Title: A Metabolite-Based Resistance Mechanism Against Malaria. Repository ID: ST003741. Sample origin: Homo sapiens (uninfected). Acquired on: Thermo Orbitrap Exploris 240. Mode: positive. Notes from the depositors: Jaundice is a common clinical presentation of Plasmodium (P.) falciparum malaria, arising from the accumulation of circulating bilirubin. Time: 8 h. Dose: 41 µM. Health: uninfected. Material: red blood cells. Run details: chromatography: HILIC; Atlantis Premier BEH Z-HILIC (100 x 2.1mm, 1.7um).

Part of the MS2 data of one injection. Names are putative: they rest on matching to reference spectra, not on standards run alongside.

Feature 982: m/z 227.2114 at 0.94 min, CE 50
peak 227.2119 I=1.00 C13H27N2O+ (precursor)
peak 55.0542 I=0.10 C4H7+
peak 69.0699 I=0.07 C5H9+
peak 145.9241 I=0.03
peak 94.9811 I=0.03
peak 95.1073 I=0.03
Annotation?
Composition C13H27N2O+; not identified further. Class: Carboxylic acids and derivatives. Confidence 0.94.

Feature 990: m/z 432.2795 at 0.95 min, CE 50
peak 89.0600 I=1.00 C4H9O2+
peak 133.0859 I=0.51 C6H13O3+
peak 272.0146 I=0.37
peak 248.0953 I=0.35
peak 120.1286 I=0.32
What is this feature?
Composition C18H42NO10+; not identified further. Confidence 0.93.

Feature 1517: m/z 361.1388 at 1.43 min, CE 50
peak 361.1393 I=1.00 C18H21N2O6+ (precursor)
peak 301.1180 I=0.48 C16H17N2O4+ (C2H4O2 lost)
peak 285.0866 I=0.37 C15H13N2O4+ (C3H8O2 lost)
peak 227.0812 I=0.30 C13H11N2O2+
peak 229.0964 I=0.29 C13H13N2O2+
peak 286.0948 I=0.25 C15H14N2O4+•
peak 287.1019 I=0.23 C15H15N2O4+ (C3H6O2 lost)
peak 214.0725 I=0.20 C12H10N2O2+•
peak 273.0868 I=0.20 C14H13N2O4+ (C4H8O2 lost)
peak 241.0974 I=0.16 C14H13N2O2+
peak 273.1238 I=0.11 C15H17N2O3+ (C3H4O3 lost)
peak 283.1073 I=0.10 C16H15N2O3+ (C2H6O3 lost)
peak 243.1113 I=0.08
peak 228.0896 I=0.08 C13H12N2O2+•
peak 213.1008 I=0.06
peak 213.0654 I=0.06 C12H9N2O2+
peak 343.1287 I=0.06 C18H19N2O5+ (H2O lost)
peak 259.1063 I=0.06
peak 214.1103 I=0.05 C13H14N2O+•
peak 255.1127 I=0.05 C15H15N2O2+
peak 302.1287 I=0.04
peak 257.0925 I=0.04 C14H13N2O3+
peak 226.0747 I=0.04
peak 285.1231 I=0.04 C16H17N2O3+ (C2H4O3 lost)
peak 199.0869 I=0.04 C12H11N2O+
peak 242.1078 I=0.04
peak 288.1126 I=0.03
peak 180.0650 I=0.03 C9H10NO3+
What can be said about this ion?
Composition C18H21N2O6+; not identified further. Confidence 1.00.

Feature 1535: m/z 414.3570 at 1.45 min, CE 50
peak 85.0283 I=1.00 C4H5O2+
peak 414.3560 I=0.17 C24H48NO4+ (precursor)
peak 60.0808 I=0.12 C3H10N+
peak 323.8962 I=0.05
peak 301.3208 I=0.05
Best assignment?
Composition C24H48NO4+; not identified further. Class: Fatty Acyls. Confidence 0.99.

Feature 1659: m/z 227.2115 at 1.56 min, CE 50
peak 227.2117 I=1.00 C13H27N2O+ (precursor)
peak 55.0542 I=0.11 C4H7+
peak 69.0698 I=0.07 C5H9+
peak 81.0698 I=0.04 C6H9+
peak 209.2007 I=0.03 C13H25N2+ (H2O lost)
peak 67.0540 I=0.03 C5H7+
peak 192.1739 I=0.02 C13H22N+ (H2O + NH3 lost)
peak 79.0545 I=0.02 C6H7+
peak 165.9827 I=0.02
peak 71.0600 I=0.02 C3H7N2+
peak 116.1406 I=0.02
What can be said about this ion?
Best ion formula, uncertain: C13H27N2O+. Confidence 0.87.

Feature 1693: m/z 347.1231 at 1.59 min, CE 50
peak 241.0965 I=1.00 C14H13N2O2+
peak 347.1230 I=0.91 C17H19N2O6+ (precursor)
peak 287.1025 I=0.69 C15H15N2O4+ (C2H4O2 lost)
peak 301.1187 I=0.55 C16H17N2O4+ (CH2O2 lost)
peak 226.0854 I=0.47 C14H12NO2+
peak 138.0552 I=0.41 C7H8NO2+
peak 283.1081 I=0.40 C16H15N2O3+ (CH2O2 + H2O lost)
peak 92.0497 I=0.35 C6H6N+
peak 164.0712 I=0.34 C9H10NO2+
peak 198.0906 I=0.34 C13H12NO+
peak 268.0967 I=0.32 C16H14NO3+ (CH5NO3 lost)
peak 120.0445 I=0.32 C7H6NO+
peak 319.1244 I=0.25
peak 213.1055 I=0.24
peak 259.1073 I=0.24 C14H15N2O3+ (C3H4O3 lost)
peak 343.0651 I=0.22
peak 321.9779 I=0.22
peak 286.1088 I=0.20
peak 166.0496 I=0.19 C8H8NO3+
What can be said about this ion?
Composition C17H19N2O6+; not identified further. Confidence 0.98.

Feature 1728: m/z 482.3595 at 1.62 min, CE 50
peak 104.1068 I=1.00 C5H14NO+
peak 184.0726 I=0.67 C5H15NO4P+
peak 86.0964 I=0.53 C5H12N+
peak 124.9999 I=0.29 C2H6O4P+
peak 60.0808 I=0.26 C3H10N+
peak 89.0600 I=0.12
What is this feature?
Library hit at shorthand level: LPC O-16:0 | C24H52NO6P | [M+H]+. (ether lysophosphatidylcholine)

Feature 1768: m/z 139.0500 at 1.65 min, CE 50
peak 121.0396 I=1.00 C6H5N2O+ (H2O lost)
peak 93.0447 I=0.20 C5H5N2+ (CH2O2 lost)
peak 139.0504 I=0.05 C6H7N2O2+ (precursor)
What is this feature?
Likely formula C6H6N2O2 ([M+H]+, ion C6H7N2O2+). Confidence 0.95.
Possible structures for C6H6N2O2 [M+H]+ (probability): Urocanic acid, O=C(O)C=Cc1cnc[nH]1 0.43; Nicoxamat, O=C(NO)c1cccnc1 0.03; 2-aminonicotinic acid, Nc1ncccc1C(=O)O 0.03; not listed 0.51
